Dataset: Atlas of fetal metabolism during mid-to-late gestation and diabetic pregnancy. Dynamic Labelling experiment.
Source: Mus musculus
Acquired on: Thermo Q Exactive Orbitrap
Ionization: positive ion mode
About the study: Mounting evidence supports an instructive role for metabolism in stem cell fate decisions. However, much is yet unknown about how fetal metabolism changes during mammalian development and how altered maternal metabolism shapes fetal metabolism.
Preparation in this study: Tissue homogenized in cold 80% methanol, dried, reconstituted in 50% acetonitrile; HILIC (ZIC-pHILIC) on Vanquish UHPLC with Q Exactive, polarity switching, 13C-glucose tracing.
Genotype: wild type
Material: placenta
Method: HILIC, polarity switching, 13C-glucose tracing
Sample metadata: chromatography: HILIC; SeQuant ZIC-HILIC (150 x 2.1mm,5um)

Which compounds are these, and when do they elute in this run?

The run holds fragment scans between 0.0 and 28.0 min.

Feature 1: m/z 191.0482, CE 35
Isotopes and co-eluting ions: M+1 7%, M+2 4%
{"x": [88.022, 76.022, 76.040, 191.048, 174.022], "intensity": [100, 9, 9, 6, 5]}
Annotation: Likely formula C6H10N2O3S ([M+H]+, ion C6H11N2O3S+). Class: Carboxylic acids and derivatives. Observed at 194 s.
Assigned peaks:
  76.022 = C2H6NS+
  76.040 = C2H6NO2+
  88.022 = C3H6NS+
  174.022 = C6H8NO3S+ loss of NH3
  191.048 = C6H11N2O3S+ (precursor)
Structure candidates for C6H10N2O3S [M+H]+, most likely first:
  2-[[(4R)-1,3-thiazolidine-4-carbonyl]amino]acetic acid, O=C(O)CNC(=O)C1CSCN1 (in silico): 19%
  something else: 81%

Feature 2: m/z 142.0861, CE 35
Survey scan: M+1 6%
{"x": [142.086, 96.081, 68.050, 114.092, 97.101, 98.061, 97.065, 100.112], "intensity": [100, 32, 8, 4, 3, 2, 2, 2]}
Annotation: Composition C7H12NO2+; not identified further. Observed at 179 s.
Assigned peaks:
  68.050 = C4H6N+ loss of C3H6O2
  96.081 = C6H10N+ loss of CH2O2
  97.065 = C6H9O+ loss of CH3NO
  98.061 = C5H8NO+ loss of C2H4O
  114.092 = C6H12NO+ loss of CO
  142.086 = C7H12NO2+ (precursor)

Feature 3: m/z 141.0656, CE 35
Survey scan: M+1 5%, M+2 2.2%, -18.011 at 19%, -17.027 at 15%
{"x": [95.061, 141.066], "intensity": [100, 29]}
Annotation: Likely formula C6H8N2O2 ([M+H]+, ion C6H9N2O2+). Observed at 207 s.
Assigned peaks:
  95.061 = C5H7N2+ loss of CH2O2
  141.066 = C6H9N2O2+ (precursor)
Structure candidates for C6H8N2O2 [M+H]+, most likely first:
  Methylimidazoleacetic acid, Cn1cnc(CC(=O)O)c1: 26%
  something else: 74%

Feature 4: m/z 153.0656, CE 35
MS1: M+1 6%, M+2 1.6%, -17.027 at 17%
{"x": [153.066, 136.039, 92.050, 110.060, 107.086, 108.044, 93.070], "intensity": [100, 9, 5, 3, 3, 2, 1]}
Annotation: Likely formula C7H8N2O2 ([M+H]+, ion C7H9N2O2+). Class: Pyridines and derivatives. Observed at 153 s.
Assigned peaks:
  92.050 = C6H6N+ loss of CH3NO2
  108.044 = C6H6NO+ loss of CH3NO
  110.060 = C6H8NO+ loss of HNCO
  136.039 = C7H6NO2+ loss of NH3
  153.066 = C7H9N2O2+ (precursor)
Structure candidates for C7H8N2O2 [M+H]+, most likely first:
  N1-Methyl-4-pyridone-3-carboxamide, Cn1ccc(=O)c(C(N)=O)c1: 44%
  5-methyl-4-oxo-3H-pyridine-3-carboxamide, CC1=CN=CC(C(N)=O)C1=O: 9%
  3-Amino-4-hydroxybenzamide, NC(=O)c1ccc(O)c(N)c1: 4%
  6-methyl-4-oxo-1H-pyridine-3-carboxamide, Cc1cc(=O)c(C(N)=O)c[nH]1: 3%
  5-amino-2-hydroxybenzamide, NC(=O)c1cc(N)ccc1O: 3%
  something else: 37%

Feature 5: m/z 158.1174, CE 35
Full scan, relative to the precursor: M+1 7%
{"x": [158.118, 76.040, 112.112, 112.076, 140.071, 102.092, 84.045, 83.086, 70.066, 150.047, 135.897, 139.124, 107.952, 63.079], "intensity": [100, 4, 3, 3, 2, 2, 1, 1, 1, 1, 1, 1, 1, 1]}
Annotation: Likely formula C8H15NO2 ([M+H]+, ion C8H16NO2+). Observed at 201 s.
Assigned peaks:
  70.066 = C4H8N+ loss of C4H8O2
  76.040 = C2H6NO2+ loss of C6H10
  83.086 = C6H11+ loss of C2H5NO2
  84.045 = C4H6NO+ loss of C4H10O
  102.092 = C5H12NO+ loss of C3H4O
  112.076 = C6H10NO+ loss of C2H6O
  112.112 = C7H14N+ loss of CH2O2
  158.118 = C8H16NO2+ (precursor)
Structure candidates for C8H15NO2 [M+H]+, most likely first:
  N-cyclohexylglycine, O=C(O)CNC1CCCCC1: 31%
  2-(3-cyclopropylpropylamino)acetic acid, O=C(O)CNCCCC1CC1: 3%
  something else: 66%

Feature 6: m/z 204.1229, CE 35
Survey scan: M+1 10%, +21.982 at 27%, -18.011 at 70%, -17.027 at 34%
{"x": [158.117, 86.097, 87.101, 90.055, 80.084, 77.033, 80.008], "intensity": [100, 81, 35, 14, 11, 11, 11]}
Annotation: Composition C9H18NO4+; not identified further. Class: Carboxylic acids and derivatives. Observed at 127 s.
Assigned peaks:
  86.097 = C5H12N+
  90.055 = C3H8NO2+
  158.117 = C8H16NO2+ loss of CH2O2

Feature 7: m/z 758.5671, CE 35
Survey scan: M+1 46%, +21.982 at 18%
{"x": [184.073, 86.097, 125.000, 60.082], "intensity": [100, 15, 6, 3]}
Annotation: [M+H]+ of PC 34:2, C42H80NO8P. Observed at 104 s.
Assigned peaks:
  86.097 = C5H12N+
  125.000 = C2H6O4P+
  184.073 = C5H15NO4P+

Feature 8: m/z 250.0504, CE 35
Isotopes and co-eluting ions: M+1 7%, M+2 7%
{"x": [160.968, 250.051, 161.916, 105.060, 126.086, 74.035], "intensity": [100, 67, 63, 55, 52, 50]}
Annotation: Composition C7H17KNO4S+; not identified further. This ion alone may not settle the call. Observed at 62 s.
Assigned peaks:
  160.968 = C3H6KO3S+ loss of C4H11NO
  250.051 = C7H17KNO4S+ (precursor)

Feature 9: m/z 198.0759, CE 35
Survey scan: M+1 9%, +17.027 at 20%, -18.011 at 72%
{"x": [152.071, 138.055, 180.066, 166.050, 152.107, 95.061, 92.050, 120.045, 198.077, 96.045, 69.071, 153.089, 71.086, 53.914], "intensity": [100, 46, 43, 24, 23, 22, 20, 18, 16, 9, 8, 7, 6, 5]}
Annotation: Likely formula C9H11NO4 ([M+H]+, ion C9H12NO4+). Observed at 126 s.
Assigned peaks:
  69.071 = C5H9+
  92.050 = C6H6N+
  96.045 = C5H6NO+
  120.045 = C7H6NO+ loss of C2H6O3
  138.055 = C7H8NO2+ loss of C2H4O2
  152.071 = C8H10NO2+ loss of CH2O2
  166.050 = C8H8NO3+ loss of CH4O
  180.066 = C9H10NO3+ loss of H2O
  198.077 = C9H12NO4+ (precursor)

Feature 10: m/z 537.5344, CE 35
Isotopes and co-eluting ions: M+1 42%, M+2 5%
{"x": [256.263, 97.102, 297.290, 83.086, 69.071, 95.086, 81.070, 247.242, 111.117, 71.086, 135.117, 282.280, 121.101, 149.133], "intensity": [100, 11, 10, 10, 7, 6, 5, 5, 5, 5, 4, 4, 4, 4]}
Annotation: Composition C34H69N2O2+; not identified further. Class: Fatty Acyls. Observed at 110 s.
Assigned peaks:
  69.071 = C5H9+
  71.086 = C5H11+
  81.070 = C6H9+
  83.086 = C6H11+
  95.086 = C7H11+
  97.102 = C7H13+
  111.117 = C8H15+
  121.101 = C9H13+
  135.117 = C10H15+
  247.242 = C18H31+
  256.263 = C16H34NO+
  282.280 = C18H36NO+
  297.290 = C18H37N2O+

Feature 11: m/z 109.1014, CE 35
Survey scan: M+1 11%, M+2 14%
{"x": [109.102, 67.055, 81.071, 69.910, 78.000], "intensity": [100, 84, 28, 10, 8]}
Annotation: Composition C8H13+; not identified further. Possibly formed in the source. Observed at 45 s.
Assigned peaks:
  67.055 = C5H7+ loss of C3H6
  81.071 = C6H9+ loss of C2H4
  109.102 = C8H13+ (precursor)

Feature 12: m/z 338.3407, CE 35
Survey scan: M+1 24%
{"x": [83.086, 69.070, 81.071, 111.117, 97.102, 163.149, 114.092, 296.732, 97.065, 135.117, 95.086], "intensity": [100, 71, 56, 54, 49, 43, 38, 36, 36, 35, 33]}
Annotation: Likely formula C22H43NO ([M+H]+, ion C22H44NO+). Observed at 45 s.
Assigned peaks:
  69.070 = C5H9+
  81.071 = C6H9+
  83.086 = C6H11+
  95.086 = C7H11+
  97.065 = C6H9O+
  97.102 = C7H13+
  111.117 = C8H15+
  114.092 = C6H12NO+
  135.117 = C10H15+
  163.149 = C12H19+

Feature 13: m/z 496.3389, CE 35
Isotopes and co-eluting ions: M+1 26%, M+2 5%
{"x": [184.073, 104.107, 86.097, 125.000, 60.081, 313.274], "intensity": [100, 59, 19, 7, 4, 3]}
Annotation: Level 3: LPC 16:0 | C24H50NO7P | [M+H]+. Observed at 117 s.
Assigned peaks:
  86.097 = C5H12N+
  104.107 = C5H14NO+
  125.000 = C2H6O4P+
  184.073 = C5H15NO4P+

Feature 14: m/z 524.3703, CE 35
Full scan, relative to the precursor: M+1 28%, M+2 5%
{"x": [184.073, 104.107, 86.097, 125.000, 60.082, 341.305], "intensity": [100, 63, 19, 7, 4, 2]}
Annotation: lysophosphatidylcholine; LPC 18:0; C26H54NO7P; [M+H]+. Observed at 114 s.
Assigned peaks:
  86.097 = C5H12N+
  104.107 = C5H14NO+
  125.000 = C2H6O4P+
  184.073 = C5H15NO4P+

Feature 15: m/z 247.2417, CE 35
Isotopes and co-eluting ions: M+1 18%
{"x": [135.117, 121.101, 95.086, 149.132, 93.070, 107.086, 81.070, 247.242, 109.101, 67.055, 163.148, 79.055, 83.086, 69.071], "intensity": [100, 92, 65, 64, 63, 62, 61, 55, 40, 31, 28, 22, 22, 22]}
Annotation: Composition C18H31+; not identified further. Observed at 111 s.
Assigned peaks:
  67.055 = C5H7+
  69.071 = C5H9+
  79.055 = C6H7+
  81.070 = C6H9+
  83.086 = C6H11+
  93.070 = C7H9+
  95.086 = C7H11+
  107.086 = C8H11+
  109.101 = C8H13+
  121.101 = C9H13+
  135.117 = C10H15+
  149.132 = C11H17+ loss of C7H14
  163.148 = C12H19+ loss of C6H12
  247.242 = C18H31+ (precursor)

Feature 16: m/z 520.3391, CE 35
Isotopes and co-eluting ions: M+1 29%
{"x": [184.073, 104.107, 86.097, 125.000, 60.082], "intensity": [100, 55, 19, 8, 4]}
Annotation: lysophosphatidylcholine; LPC 18:2; C26H50NO7P; [M+H]+. Observed at 120 s.
Assigned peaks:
  60.082 = C3H10N+
  86.097 = C5H12N+
  104.107 = C5H14NO+
  125.000 = C2H6O4P+
  184.073 = C5H15NO4P+

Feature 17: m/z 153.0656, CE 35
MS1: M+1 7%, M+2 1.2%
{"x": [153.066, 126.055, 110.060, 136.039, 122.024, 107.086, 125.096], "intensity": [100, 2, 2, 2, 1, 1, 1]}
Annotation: C7H8N2O2, seen as [M+H]+; assigned to N1-Methyl-2-pyridone-5-carboxamide, Cn1cc(C(N)=O)ccc1=O. Class: Pyridines and derivatives. Observed at 175 s.
Assigned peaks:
  110.060 = C6H8NO+ loss of HNCO
  122.024 = C6H4NO2+ loss of CH5N
  126.055 = C6H8NO2+ loss of HCN
  136.039 = C7H6NO2+ loss of NH3
  153.066 = C7H9N2O2+ (precursor)
Structure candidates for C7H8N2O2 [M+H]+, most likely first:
  N1-Methyl-2-pyridone-5-carboxamide, Cn1cc(C(N)=O)ccc1=O: 92%
  something else: 8%

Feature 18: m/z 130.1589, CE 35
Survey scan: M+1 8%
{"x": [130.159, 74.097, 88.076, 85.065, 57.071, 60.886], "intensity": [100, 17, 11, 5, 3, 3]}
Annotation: Composition C8H20N+; not identified further. Observed at 65 s.
Assigned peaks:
  57.071 = C4H9+ loss of C4H11N
  74.097 = C4H12N+ loss of C4H8
  130.159 = C8H20N+ (precursor)
